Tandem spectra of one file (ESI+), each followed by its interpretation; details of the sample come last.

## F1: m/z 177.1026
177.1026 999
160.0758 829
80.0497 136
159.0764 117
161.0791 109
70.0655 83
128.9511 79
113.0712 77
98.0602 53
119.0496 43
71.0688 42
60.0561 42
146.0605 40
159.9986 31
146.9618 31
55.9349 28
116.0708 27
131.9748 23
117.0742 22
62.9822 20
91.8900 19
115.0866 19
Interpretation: The ion is C10H13N2O+. (p = 0.92). RT 25 s.
Fragment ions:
- 177.1026 precursor
- 160.0758 C10H10NO+ (NH3 lost)
- 146.0605 C9H8NO+ (CH5N lost)
- 119.0496 C8H7O+ (C2H6N2 lost)
- 113.0712 C5H9N2O+ (C5H4 lost)
- 98.0602 C5H8NO+ (C5H5N lost)
- 80.0497 C5H6N+ (C5H7NO lost)
- 70.0655 C4H8N+

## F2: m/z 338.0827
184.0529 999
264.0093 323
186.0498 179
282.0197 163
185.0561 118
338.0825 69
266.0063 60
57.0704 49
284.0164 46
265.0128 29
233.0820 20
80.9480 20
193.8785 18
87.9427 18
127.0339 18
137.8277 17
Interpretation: Ion C13H21ClNO5S+, likely [M+H]+ of C13H20ClNO5S; structure open. Likely class: Organic sulfuric acids and derivatives. (p = 0.99). RT 134 s.
Fragment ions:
- 338.0825 precursor
- 282.0197 C9H13ClNO5S+ (C4H8 lost)
- 264.0093 C9H11ClNO4S+ (C4H10O lost)
- 186.0498 C12H10S+•
- 184.0529 C9H11ClNO+
- 57.0704 C4H9+

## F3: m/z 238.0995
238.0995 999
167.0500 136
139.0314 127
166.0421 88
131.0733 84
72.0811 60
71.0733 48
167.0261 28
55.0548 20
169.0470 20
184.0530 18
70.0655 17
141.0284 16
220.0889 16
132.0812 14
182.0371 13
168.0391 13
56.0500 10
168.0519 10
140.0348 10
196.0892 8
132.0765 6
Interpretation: The ion is C13H17ClNO+. (p = 1.00). RT 158 s.
Fragment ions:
- 238.0995 precursor
- 220.0889 C13H15ClN+ (H2O lost)
- 196.0892 C11H15ClN+ (C2H2O lost)
- 184.0530 C9H11ClNO+ (C4H6 lost)
- 182.0371 C9H9ClNO+ (C4H8 lost)
- 167.0500 C9H10ClN+•
- 167.0261 C9H8ClO+ (C4H9N lost)
- 166.0421 C9H9ClN+ (C4H8O lost)
- 139.0314 C8H8Cl+ (C5H9NO lost)
- 132.0812 C9H10N+
- 131.0733 C9H9N+•
- 72.0811 C4H10N+
- 70.0655 C4H8N+
- 56.0500 C3H6N+
- 55.0548 C4H7+
